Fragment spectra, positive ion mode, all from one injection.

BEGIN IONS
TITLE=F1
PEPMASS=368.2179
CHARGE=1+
95.0610 4 C5H7N2+
110.0715 33 C5H8N3+
156.0775 12 C6H10N3O2+
170.2130 3
225.1415 3
322.2128 39 C17H28N3O3+ (loss of CH2O2)
368.2182 100 C18H30N3O5+ (precursor)
END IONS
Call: C18H30N3O5+; most likely C18H29N3O5 as [M+H]+. No structure assigned. Class: Carboxylic acids and derivatives. (p = 0.94). It comes off at 141 s.
Chance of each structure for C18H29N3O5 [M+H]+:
- 0.21 O=C(O)CCCCCCCCCCC(=O)NC(Cc1cnc[nH]1)C(=O)O (in silico)
- 0.79 not listed

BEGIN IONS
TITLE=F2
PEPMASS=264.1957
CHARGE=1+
58.0659 7 C3H8N+
78.0326 4
91.0546 45 C7H7+
166.8106 4
172.1337 25 C9H18NO2+ (loss of C7H8)
264.1956 100 C16H26NO2+ (precursor)
END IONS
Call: C16H26NO2+; most likely C16H26NO2 as [M]+. No structure assigned. Class: Benzene and substituted derivatives. (p = 0.91). It comes off at 165 s.
Chance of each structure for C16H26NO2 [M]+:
- 0.18 C[N+](C)(CCCCCCC(=O)O)Cc1ccccc1 (in silico)
- 0.82 not listed

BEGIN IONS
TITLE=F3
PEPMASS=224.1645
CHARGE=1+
83.9163 2
89.8666 2
110.0967 13 C7H12N+
178.1590 54 C12H20N+ (loss of CH2O2)
181.8657 3
188.9246 3
224.1644 100 C13H22NO2+ (precursor)
END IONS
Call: C13H22NO2+; most likely C13H21NO2 as [M+H]+. No structure assigned. Class: Carboxylic acids and derivatives. (p = 0.90). It comes off at 147 s.

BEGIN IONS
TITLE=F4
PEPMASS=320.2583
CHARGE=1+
58.0659 16 C3H8N+
77.1062 5
91.0548 51 C7H7+
106.8663 5
216.0861 6
228.1963 28 C13H26NO2+ (loss of C7H8)
320.2581 100 C20H34NO2+ (precursor)
END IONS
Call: C20H34NO2+; most likely C20H34NO2 as [M]+. No structure assigned. Class: Benzene and substituted derivatives. (p = 0.94). It comes off at 249 s.
Chance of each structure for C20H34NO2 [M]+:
- 0.17 C[N+](C)(CCCCCCCCCCC(=O)O)Cc1ccccc1 (in silico)
- 0.83 not listed

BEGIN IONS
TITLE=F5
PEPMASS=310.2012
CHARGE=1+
79.0728 3
85.0290 100 C4H5O2+
93.0702 8 C7H9+
105.0713 3
121.1018 10 C9H13+
149.0964 6 C10H13O+
156.0760 4
172.9568 4
310.2032 26 C17H28NO4+ (precursor)
END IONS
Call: The ion is C17H28NO4+. Class: Fatty Acyls. (p = 0.94). It comes off at 233 s.

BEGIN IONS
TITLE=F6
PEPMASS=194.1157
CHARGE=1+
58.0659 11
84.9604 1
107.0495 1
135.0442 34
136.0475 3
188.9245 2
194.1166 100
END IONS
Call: Unassigned. It comes off at 94 s.

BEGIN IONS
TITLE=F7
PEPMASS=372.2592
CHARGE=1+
61.9027 5
89.0604 100 C4H9O2+
133.0860 79 C6H13O3+
177.1121 19 C8H17O4+
197.7833 5
221.1391 6
323.8304 6
327.2020 62 C14H31O8+ (loss of C2H7N)
335.2503 6
372.2585 13 C16H38NO8+ (precursor)
END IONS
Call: C16H38NO8+; most likely C16H34O8 as [M+NH4]+. No structure assigned. Class: Organooxygen compounds. (p = 0.94). It comes off at 135 s.
Chance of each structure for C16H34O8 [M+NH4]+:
- 0.20 CCOCCOCCOCCOCCOCCOCCOCCO
- 0.80 not listed

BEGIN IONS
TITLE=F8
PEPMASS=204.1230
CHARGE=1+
60.0816 16 C3H10N+ protonated trimethylamine
85.0290 100 C4H5O2+ acylcarnitine marker
144.1019 4 C7H14NO2+ (loss of C2H4O2)
145.0495 14 C6H9O4+ from *CC(CC(=O)O)OC(C)=O
204.1230 36 C9H18NO4+ (precursor)
END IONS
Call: Acetylcarnitine, C9H18NO4, [M]+, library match (level 2). SMILES CC(=O)OC(CC(=O)O)C[N+](C)(C)C In shorthand, CAR 2:0. A positional isomer or stereoisomer could give the same spectrum. Class: Lipids and lipid-like molecules / Fatty Acyls. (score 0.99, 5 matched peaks). It comes off at 25 s.

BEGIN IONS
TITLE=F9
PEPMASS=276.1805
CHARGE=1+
70.0658 14 C4H8N+
88.0763 82 C4H10NO+
97.1016 5 C7H13+
106.0866 100 C4H12NO2+
125.0967 3
215.1274 28 C11H19O4+ (loss of C2H7NO)
240.1595 14 C13H22NO3+ (loss of 2 H2O)
258.1703 28 C13H24NO4+ (loss of H2O)
276.1800 27 C13H26NO5+ (precursor)
END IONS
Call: C13H26NO5+; most likely C13H25NO5 as [M+H]+. No structure assigned. (p = 0.99). It comes off at 164 s.
Chance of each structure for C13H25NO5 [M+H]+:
- 0.19 O=C(O)CCCCCCCC(=O)OCCNCCO (in silico)
- 0.05 O=C(O)CCCCCCCC(=O)N(CCO)CCO (in silico)
- 0.76 not listed

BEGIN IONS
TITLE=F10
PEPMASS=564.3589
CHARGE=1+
86.0970 33
87.0445 10 C4H7O2+
89.0603 100 C4H9O2+
120.0809 8
126.0549 7
133.0860 62 C6H13O3+
144.0655 11
175.1195 8
177.1116 19 C8H17O4+
288.2018 8
END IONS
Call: The ion is C24H54NO13+. Class: Organooxygen compounds. (p = 0.98). It comes off at 179 s.

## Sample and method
Species: Rattus norvegicus
MS platform: Q Exactive
Sleep: sleep deprivation
Material: blood plasma
Time: time point 4
Treatment: prebiotic diet (GOS and polydextrose)
Latitude and longitude as deposited: 42.06 N, 87.67 W
Extract: methanol-water methanol-water (4:1)
Method: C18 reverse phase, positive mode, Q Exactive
Strain: Sprague Dawley
Study: ONR Primary - Stool and Plasma
Repository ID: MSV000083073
